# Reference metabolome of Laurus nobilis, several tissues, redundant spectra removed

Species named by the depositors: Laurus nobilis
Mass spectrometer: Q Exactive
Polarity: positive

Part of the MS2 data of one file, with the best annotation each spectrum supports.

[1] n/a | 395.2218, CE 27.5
395.222 [100.0][precursor]  135.117 [63.9][C10H15+]  95.086 [50.1][C7H11+]  105.070 [30.8][C8H9+]  93.070 [30.2][C7H9+]  133.101 [29.6][C10H13+]  91.055 [26.1][C7H7+]  107.086 [24.5][C8H11+]  119.086 [23.9][C9H11+]  117.070 [18.0][C9H9+]  81.071 [16.9][C6H9+]  131.086 [15.7][C10H11+]  67.055 [14.0][C5H7+]  79.055 [14.0][C6H7+]  143.086 [12.6][C11H11+]  129.070 [12.1][C10H9+]  169.101 [11.5][C13H13+]  155.086 [11.4][C12H11+]  159.117 [10.5][C12H15+]  145.101 [10.2][C11H13+]  377.212 [10.2][C25H29O3+ (H2O lost)]  197.096 [9.5][C14H13O+]  147.117 [9.3][C11H15+]  219.117 [9.2][C17H15+]  193.101 [8.6][C15H13+]  121.102 [8.5][C9H13+]  157.101 [7.8][C12H13+]  167.086 [7.5][C13H11+]
ID: Ion formula C25H31O4+; adduct and structure open. (p = 1.00)

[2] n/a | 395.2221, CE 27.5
265.159 [100.0][C19H21O+]  91.055 [83.4][C7H7+]  135.081 [60.4][C9H11O+]  175.112 [58.3][C12H15O+]  349.217 [50.7][C24H29O2+ (CH2O2 lost)]  173.096 [44.6][C12H13O+]  131.086 [33.0][C10H11+]  105.070 [26.6][C8H9+]  187.112 [24.0][C13H15O+]  93.071 [23.0][C7H9+]  395.222 [22.5][precursor]  81.071 [20.9][C6H9+]  161.096 [20.2][C11H13O+]  145.102 [16.8][C11H13+]  263.145 [16.0][C19H19O+]  159.117 [15.2][C12H15+]  185.096 [14.9][C13H13O+]  79.055 [14.5][C6H7+]  119.086 [14.0][C9H11+]  67.055 [12.8][C5H7+]  107.086 [12.6][C8H11+]  117.070 [12.6][C9H9+]  157.101 [12.6][C12H13+]  129.070 [12.1][C10H9+]  133.101 [12.1][C10H13+]  95.086 [11.8][C7H11+]  331.205 [11.0]  159.081 [10.3][C11H11O+]
ID: Tentative composition C25H31O4+. (p = 0.83)

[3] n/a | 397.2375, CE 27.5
379.227 [100.0][C25H31O3+ (H2O lost)]  397.238 [78.7][precursor]  117.070 [38.1][C9H9+]  91.055 [34.8][C7H7+]  105.070 [32.4][C8H9+]  159.117 [28.8][C12H15+]  93.070 [28.2][C7H9+]  245.118 [28.1][C15H17O3+]  135.117 [23.7][C10H15+]  81.071 [23.1][C6H9+]  361.217 [22.7][C25H29O2+ (2 H2O lost)]  95.086 [20.4][C7H11+]  119.086 [19.8][C9H11+]  79.055 [19.0][C6H7+]  131.086 [17.2][C10H11+]  157.102 [16.4][C12H13+]  107.086 [15.8][C8H11+]  185.096 [15.7][C13H13O+]  129.070 [15.4][C10H9+]  135.081 [15.0][C9H11O+]  133.101 [14.9][C10H13+]  193.102 [14.9][C15H13+]  199.112 [14.9][C14H15O+]  143.085 [14.2][C11H11+]  173.096 [13.5][C12H13O+]  333.221 [13.2][C24H29O+ (CH2O2 + H2O lost)]  155.086 [12.7][C12H11+]  67.055 [12.3][C5H7+]
ID: Ion formula C25H33O4+; adduct and structure open. (p = 0.99)

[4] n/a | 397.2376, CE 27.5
397.237 [100.0][precursor]  81.071 [27.3][C6H9+]  315.159 [25.3][C19H23O4+ (C6H10 lost)]  91.055 [23.4][C7H7+]  95.086 [22.4][C7H11+]  105.070 [22.1][C8H9+]  379.227 [20.4][C25H31O3+ (H2O lost)]  93.071 [18.6][C7H9+]  119.086 [17.9][C9H11+]  131.086 [17.8][C10H11+]  181.101 [14.4][C14H13+]  107.086 [13.6][C8H11+]  143.086 [13.6][C11H11+]  155.086 [13.6][C12H11+]  79.055 [13.5][C6H7+]  117.070 [13.1][C9H9+]  169.101 [13.0][C13H13+]  67.055 [12.8][C5H7+]  145.102 [12.6][C11H13+]  55.055 [12.4][C4H7+]  157.101 [11.1][C12H13+]  161.133 [10.8][C12H17+]  251.143 [10.8][C18H19O+]  69.071 [10.5][C5H9+]  361.217 [10.3][C25H29O2+ (2 H2O lost)]  129.070 [10.1][C10H9+]  135.080 [10.1][C9H11O+]  351.232 [9.9][C24H31O2+ (CH2O2 lost)]
ID: Ion formula C25H33O4+; adduct and structure open. (p = 0.99)

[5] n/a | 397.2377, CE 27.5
135.081 [100.0][C9H11O+]  159.117 [61.9][C12H15+]  91.055 [52.5][C7H7+]  117.070 [51.8][C9H9+]  105.070 [51.3][C8H9+]  245.117 [45.5][C15H17O3+]  93.070 [44.6][C7H9+]  397.238 [40.1][precursor]  119.086 [38.3][C9H11+]  107.086 [37.6][C8H11+]  135.117 [32.5][C10H15+]  175.112 [29.9][C12H15O+]  205.123 [29.7][C13H17O2+]  81.071 [28.4][C6H9+]  173.096 [28.3][C12H13O+]  145.101 [25.5][C11H13+]  133.101 [24.5][C10H13+]  379.228 [24.3][C25H31O3+ (H2O lost)]  95.086 [23.9][C7H11+]  131.086 [23.4][C10H11+]  351.233 [21.1][C24H31O2+ (CH2O2 lost)]  199.112 [20.6][C14H15O+]  79.055 [20.5][C6H7+]  161.133 [19.4][C12H17+]  143.086 [19.3][C11H11+]  67.055 [17.2][C5H7+]  157.101 [16.9][C12H13+]  227.107 [15.3][C15H15O2+]
ID: Ion formula C25H33O4+; adduct and structure open. (p = 0.99)

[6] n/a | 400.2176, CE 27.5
85.029 [100.0][C4H5O2+]  73.029 [57.8][C3H5O2+]  145.050 [54.0][C6H9O4+]  97.029 [48.0][C5H5O2+]  115.039 [30.2][C5H7O3+]  69.034 [29.3][C4H5O+]  57.034 [28.9][C3H5O+]  127.039 [27.2][C6H7O3+]  163.060 [26.7][C6H11O5+]  190.050 [21.2][C10H8NO3+]  162.055 [17.0][C9H8NO2+]  61.029 [13.2][C2H5O2+]  133.050 [11.5][C5H9O4+]  109.029 [8.3][C6H5O2+]  241.071 [5.3]  81.034 [4.8][C5H5O+]  91.039 [4.7][C3H7O3+]  251.149 [3.9]  87.045 [3.8]  110.072 [3.8]  368.217 [3.7]  382.130 [3.5]  223.060 [3.4]  259.081 [3.4]  71.050 [3.1]  150.076 [3.0]  295.103 [2.8]  71.013 [2.5]
ID: Ion formula C16H34NO10+; adduct and structure open. Likely class: Fatty Acyls. (p = 1.00)

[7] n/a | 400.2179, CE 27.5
85.029 [100.0][C4H5O2+]  73.029 [76.6][C3H5O2+]  145.050 [58.7][C6H9O4+]  97.029 [57.8][C5H5O2+]  133.050 [35.9][C5H9O4+]  69.034 [35.5][C4H5O+]  127.039 [33.2][C6H7O3+]  115.039 [27.5][C5H7O3+]  163.060 [27.5][C6H11O5+]  61.029 [16.3][C2H5O2+]  57.034 [13.6][C3H5O+]  109.029 [9.3][C6H5O2+]  91.040 [7.0][C3H7O3+]  259.081 [7.0]  55.019 [6.3][C3H3O+]  223.060 [6.0]  241.071 [5.9]  81.034 [5.6][C5H5O+]  87.045 [5.6][C4H7O2+]  251.149 [5.0][C11H23O6+]  71.014 [4.0][C3H3O2+]  99.045 [4.0][C5H7O2+]  103.040 [3.7]  107.049 [2.3]  277.091 [2.2]  150.077 [2.0]  91.055 [1.9]  199.061 [1.8]
ID: Likely formula C16H30O10 ([M+NH4]+, ion C16H34NO10+). Likely class: Fatty Acyls. (p = 1.00).
Possible structures for C16H30O10 [M+NH4]+ (probability): CC(C)CCOC1OC(COC2OCC(O)C(O)C2O)C(O)C(O)C1O (10%); CCCCCOC1OC(COC2OCC(O)C(O)C2O)C(O)C(O)C1O (in silico) (8%); none of these (82%)

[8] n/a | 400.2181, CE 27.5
85.029 [100.0][C4H5O2+]  71.050 [63.4][C4H7O+]  129.055 [39.4][C6H9O3+]  147.065 [22.3][C6H11O4+]  57.034 [10.0][C3H5O+]  83.050 [8.6][C5H7O+]  145.050 [7.9][C6H9O4+]  177.055 [7.6][C10H9O3+]  111.045 [7.3][C6H7O2+]  127.039 [5.2][C6H7O3+]  70.066 [5.0]  97.029 [5.0][C5H5O2+]  131.049 [5.0][C9H7O+]  69.034 [4.2][C4H5O+]  181.050 [4.0][C9H9O4+]  354.095 [3.9]  164.092 [3.4]  382.092 [3.4]  73.029 [3.1]  81.034 [3.0]  109.029 [2.8]  132.053 [2.8]  163.061 [2.8]  238.108 [2.8]  163.075 [2.7]  75.045 [2.6]  53.039 [2.2]  145.029 [2.2]
ID: Likely formula C16H30O10 ([M+NH4]+, ion C16H34NO10+). (p = 0.96).
Possible structures for C16H30O10 [M+NH4]+ (probability): CCCCOC1OC(COC2OC(C)C(O)C(O)C2O)C(O)C(O)C1O (in silico) (8%); CC1OC(OCC2OC(OC(C)(C)C)C(O)C(O)C2O)C(O)C(O)C1O (6%); CCCCOC1OC(CO)C(O)C(O)C1OC1OC(C)C(O)C(O)C1O (in silico) (4%); CCC(C)OC1OC(COC2OC(C)C(O)C(O)C2O)C(O)C(O)C1O (in silico) (3%); none of these (79%)

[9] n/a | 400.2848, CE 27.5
157.102 [100.0][C12H13+]  93.071 [77.7][C7H9+]  135.117 [76.0][C10H15+]  211.112 [71.7][C15H15O+]  183.118 [67.9][C14H15+]  105.070 [66.0][C8H9+]  119.086 [65.2][C9H11+]  81.071 [61.7][C6H9+]  159.117 [54.5][C12H15+]  161.133 [52.9][C12H17+]  79.055 [52.2][C6H7+]  107.086 [51.6][C8H11+]  133.101 [44.0][C10H13+]  311.294 [43.8]  229.123 [43.3][C15H17O2+]  91.055 [42.3][C7H7+]  168.093 [40.3][C13H12+•]  69.881 [37.1]  181.101 [35.0][C14H13+]  338.342 [34.8]  95.086 [32.3][C7H11+]  143.085 [29.1][C11H11+]  117.070 [27.9][C9H9+]  69.071 [27.6][C5H9+]  185.133 [26.0][C14H17+]  145.101 [25.1][C11H13+]  109.102 [24.8][C8H13+]  142.078 [24.7][C11H10+•]
ID: Ion formula C25H38NO3+; adduct and structure open. (p = 0.98)

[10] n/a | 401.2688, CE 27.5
401.269 [100.0][precursor]  81.071 [51.9][C6H9+]  337.253 [46.9][C24H33O+ (CH2O2 + H2O lost)]  125.060 [45.9][C7H9O2+]  105.070 [42.1][C8H9+]  355.263 [38.9][C24H35O2+ (CH2O2 lost)]  159.117 [36.4][C12H15+]  157.101 [35.4][C12H13+]  175.112 [33.9][C12H15O+]  161.133 [33.4][C12H17+]  93.071 [29.3][C7H9+]  207.138 [29.3][C13H19O2+]  79.055 [27.9][C6H7+]  91.055 [27.8][C7H7+]  119.086 [27.6][C9H11+]  107.086 [26.8][C8H11+]  95.086 [26.1][C7H11+]  147.117 [25.0][C11H15+]  145.101 [22.4][C11H13+]  131.086 [22.1][C10H11+]  365.247 [21.3][C25H33O2+ (2 H2O lost)]  133.101 [21.1][C10H13+]  383.259 [20.5][C25H35O3+ (H2O lost)]  67.055 [19.5][C5H7+]  163.149 [19.0][C12H19+]  149.133 [18.9][C11H17+]  121.102 [18.7][C9H13+]  69.071 [18.3][C5H9+]
ID: Ion formula C25H37O4+; adduct and structure open. (p = 1.00)

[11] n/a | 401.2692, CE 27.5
355.263 [100.0][C24H35O2+ (CH2O2 lost)]  401.270 [89.0][precursor]  81.071 [80.5][C6H9+]  337.252 [72.4]  125.060 [68.3][C7H9O2+]  105.070 [67.0][C8H9+]  93.070 [58.4][C7H9+]  159.117 [50.9][C12H15+]  119.086 [49.8][C9H11+]  383.258 [45.1][C25H35O3+ (H2O lost)]  95.086 [44.0][C7H11+]  161.133 [43.9][C12H17+]  91.055 [41.3][C7H7+]  107.086 [39.9][C8H11+]  207.138 [37.0][C13H19O2+]  79.055 [35.5][C6H7+]  147.117 [35.5][C11H15+]  163.148 [34.3][C12H19+]  67.055 [31.8][C5H7+]  365.248 [31.6][C25H33O2+ (2 H2O lost)]  131.086 [31.4][C10H11+]  121.101 [30.8][C9H13+]  145.102 [30.0][C11H13+]  157.101 [29.8][C12H13+]  149.133 [29.4][C11H17+]  69.071 [27.7][C5H9+]  133.101 [25.8][C10H13+]  319.242 [23.2][C24H31+ (CH6O4 lost)]
ID: Ion formula C25H37O4+; adduct and structure open. (p = 1.00)

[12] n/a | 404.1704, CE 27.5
252.123 [100.0][C13H18NO4+]  404.171 [87.8][precursor]  114.092 [45.8][C6H12NO+]  70.066 [41.3][C4H8N+]  123.044 [30.6][C7H7O2+]  153.055 [17.9][C8H9O3+]  151.039 [17.7][C8H7O3+]  234.113 [16.1][C13H16NO3+]  177.055 [14.5][C10H9O3+]  179.070 [13.7][C10H11O3+]  203.071 [13.7][C12H11O3+]  163.039 [10.5][C9H7O3+]  386.160 [8.9][C21H24NO6+ (H2O lost)]  96.081 [6.7][C6H10N+]  94.066 [6.5][C6H8N+]  285.076 [6.4][C16H13O5+]  205.087 [5.9][C12H13O3+]  193.086 [5.8][C11H13O3+]  264.124 [5.7][C14H18NO4+]  147.044 [5.4][C9H7O2+]  161.060 [4.7][C10H9O2+]  175.076 [4.6][C11H11O2+]  93.071 [4.3][C7H9+]  107.050 [4.3][C7H7O+]  368.149 [4.3][C21H22NO5+ (2 H2O lost)]  206.081 [3.9]  84.081 [3.8]  149.060 [3.5]
ID: Likely formula C21H25NO7 ([M+H]+, ion C21H26NO7+). (p = 1.00)

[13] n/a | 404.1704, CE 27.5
404.171 [100.0][precursor]  252.123 [79.9][C13H18NO4+]  114.092 [33.4][C6H12NO+]  70.066 [31.5][C4H8N+]  123.044 [23.7][C7H7O2+]  234.113 [14.3][C13H16NO3+]  153.055 [14.2][C8H9O3+]  151.039 [12.7][C8H7O3+]  179.070 [9.8][C10H11O3+]  203.071 [9.3][C12H11O3+]  177.055 [8.6][C10H9O3+]  386.160 [8.3][C21H24NO6+ (H2O lost)]  163.039 [6.4][C9H7O3+]  285.076 [6.1][C16H13O5+]  94.066 [5.4][C6H8N+]  175.076 [4.9][C11H11O2+]  205.086 [4.5][C12H13O3+]  147.044 [4.1][C9H7O2+]  96.081 [4.0][C6H10N+]  193.086 [4.0][C11H13O3+]  221.082 [3.8][C12H13O4+]  161.060 [3.7][C10H9O2+]  82.066 [3.6][C5H8N+]  264.123 [3.2][C14H18NO4+]  206.082 [2.9]  93.070 [2.7]  167.071 [2.7]  84.082 [2.6]
ID: Likely formula C21H25NO7 ([M+H]+, ion C21H26NO7+). (p = 1.00)

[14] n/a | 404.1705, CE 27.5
404.171 [100.0][precursor]  252.123 [80.0][C13H18NO4+]  114.092 [35.7][C6H12NO+]  70.066 [34.4][C4H8N+]  123.044 [25.2][C7H7O2+]  151.039 [15.0][C8H7O3+]  153.055 [14.8][C8H9O3+]  177.055 [14.1][C10H9O3+]  234.113 [13.9][C13H16NO3+]  179.071 [12.1][C10H11O3+]  203.070 [9.8][C12H11O3+]  386.160 [7.9][C21H24NO6+ (H2O lost)]  163.039 [6.7][C9H7O3+]  205.086 [6.6][C12H13O3+]  94.066 [6.0][C6H8N+]  175.076 [6.0][C11H11O2+]  96.081 [5.2][C6H10N+]  285.074 [5.2]  193.086 [5.1][C11H13O3+]  161.060 [4.5][C10H9O2+]  69.993 [4.2][C2NO2+]  82.066 [4.1][C5H8N+]  206.081 [4.1][C11H12NO3+]  264.123 [3.7][C14H18NO4+]  147.044 [3.6][C9H7O2+]  107.050 [3.5][C7H7O+]  84.081 [3.2][C5H10N+]  91.055 [3.2][C7H7+]
ID: Likely formula C21H25NO7 ([M+H]+, ion C21H26NO7+). (p = 1.00)

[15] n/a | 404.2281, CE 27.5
207.138 [100.0][C13H19O2+]  147.117 [76.7][C11H15+]  119.086 [61.7][C9H11+]  189.128 [59.5][C13H17O+]  105.070 [56.0][C8H9+]  91.055 [25.1][C7H7+]  109.065 [21.6][C7H9O+]  137.060 [20.7][C8H9O2+]  145.101 [18.2][C11H13+]  149.096 [17.5][C10H13O+]  121.101 [15.6][C9H13+]  85.029 [12.6][C4H5O2+]  167.071 [12.0][C9H11O3+]  137.096 [11.5][C9H13O+]  123.081 [11.4][C8H11O+]  79.055 [10.9][C6H7+]  95.086 [10.5][C7H11+]  131.086 [10.2][C10H11+]  225.149 [10.2][C13H21O3+]  93.070 [10.0][C7H9+]  85.066 [9.9][C5H9O+]  107.086 [9.9][C8H11+]  123.044 [9.8][C7H7O2+]  151.075 [9.6][C9H11O2+]  193.086 [8.5][C11H13O3+]  151.040 [7.9][C8H7O3+]  117.070 [7.7][C9H9+]  123.117 [7.4][C9H15+]
ID: Ion formula C19H34NO8+; adduct and structure open. (p = 1.00)

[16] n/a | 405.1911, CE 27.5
167.070 [100.0][C9H11O3+]  193.086 [19.4][C11H13O3+]  163.075 [14.3][C10H11O2+]  123.044 [9.4][C7H7O2+]  131.049 [8.5][C9H7O+]  105.070 [8.0][C8H9+]  107.050 [7.9][C7H7O+]  161.060 [7.7][C10H9O2+]  103.055 [6.8][C8H7+]  133.065 [6.6][C9H9O+]  78.047 [4.9]  181.086 [4.8][C10H13O3+]  79.055 [4.6][C6H7+]  355.154 [3.9]  151.075 [3.7]  124.052 [3.5]  137.060 [3.4]  152.047 [3.1]  91.055 [2.9]  179.070 [2.8]  115.055 [2.5]  145.065 [2.4]  175.076 [2.3]  323.128 [2.3]  147.044 [2.1]  219.101 [2.1]  106.042 [2.0]  121.065 [2.0]
ID: Ion formula C22H29O7+; adduct and structure open. (p = 1.00)

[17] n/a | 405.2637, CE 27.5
405.264 [100.0][precursor]  81.071 [75.6][C6H9+]  105.070 [72.2][C8H9+]  91.055 [71.1][C7H7+]  67.055 [68.3][C5H7+]  93.070 [66.3][C7H9+]  79.055 [64.0][C6H7+]  119.086 [59.1][C9H11+]  95.086 [52.6][C7H11+]  131.086 [49.1][C10H11+]  369.242 [46.3][C24H33O3+ (2 H2O lost)]  107.086 [45.6][C8H11+]  145.101 [41.7][C11H13+]  387.253 [40.7][C24H35O4+ (H2O lost)]  133.101 [38.0][C10H13+]  117.070 [37.7][C9H9+]  159.117 [34.4][C12H15+]  55.055 [31.4][C4H7+]  121.101 [30.3][C9H13+]  69.071 [29.2][C5H9+]  147.117 [27.8][C11H15+]  173.133 [26.5][C13H17+]  143.086 [26.2][C11H11+]  69.034 [25.5][C4H5O+]  129.070 [25.5][C10H9+]  81.034 [24.7][C5H5O+]  157.101 [24.3][C12H13+]  135.117 [23.7][C10H15+]
ID: Ion formula C24H37O5+; adduct and structure open. (p = 0.99)

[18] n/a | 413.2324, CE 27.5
395.222 [100.0][C25H31O4+ (H2O lost)]  413.232 [80.6][precursor]  105.070 [38.5][C8H9+]  91.055 [32.2][C7H7+]  119.086 [31.6][C9H11+]  117.071 [30.2][C9H9+]  93.071 [29.6][C7H9+]  81.071 [29.1][C6H9+]  95.086 [28.4][C7H11+]  367.227 [26.1][C24H31O3+ (CH2O2 lost)]  145.101 [25.0][C11H13+]  349.216 [24.2]  131.086 [24.1][C10H11+]  169.102 [23.7][C13H13+]  377.211 [21.9][C25H29O3+ (2 H2O lost)]  79.055 [21.4][C6H7+]  67.055 [20.7][C5H7+]  143.085 [18.8][C11H11+]  157.102 [18.3][C12H13+]  155.086 [18.2][C12H11+]  107.086 [18.1][C8H11+]  133.101 [17.9][C10H13+]  113.097 [16.8][C7H13O+]  159.117 [16.6][C12H15+]  193.102 [15.9][C15H13+]  121.102 [15.0][C9H13+]  129.070 [14.5][C10H9+]  181.101 [14.4][C14H13+]
ID: Ion formula C25H33O5+; adduct and structure open. (p = 0.99)

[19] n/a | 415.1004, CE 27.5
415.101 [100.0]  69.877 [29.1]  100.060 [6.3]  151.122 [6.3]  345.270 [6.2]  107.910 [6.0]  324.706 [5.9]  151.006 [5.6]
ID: No confident match or formula.

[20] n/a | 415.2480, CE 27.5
119.086 [100.0][C9H11+]  91.055 [14.3][C7H7+]  81.071 [12.7][C6H9+]  269.154 [11.3][C18H21O2+]  93.071 [11.1][C7H9+]  105.070 [9.6][C8H9+]  107.086 [9.5][C8H11+]  227.107 [9.2][C15H15O2+]  133.101 [9.1][C10H13+]  145.101 [8.9][C11H13+]  157.102 [8.5][C12H13+]  159.117 [8.4][C12H15+]  397.237 [7.8]  171.117 [6.3][C13H15+]  67.055 [6.2][C5H7+]  79.055 [6.2][C6H7+]  109.101 [6.2][C8H13+]  143.085 [6.1][C11H11+]  183.117 [5.8][C14H15+]  95.086 [5.6][C7H11+]  131.086 [5.6][C10H11+]  117.070 [5.5][C9H9+]  379.226 [4.8]  147.117 [4.7][C11H15+]  69.071 [4.6][C5H9+]  155.085 [4.6][C12H11+]  169.101 [4.6][C13H13+]  121.101 [4.5][C9H13+]
ID: Ion formula C25H35O5+; adduct and structure open. (p = 0.99)
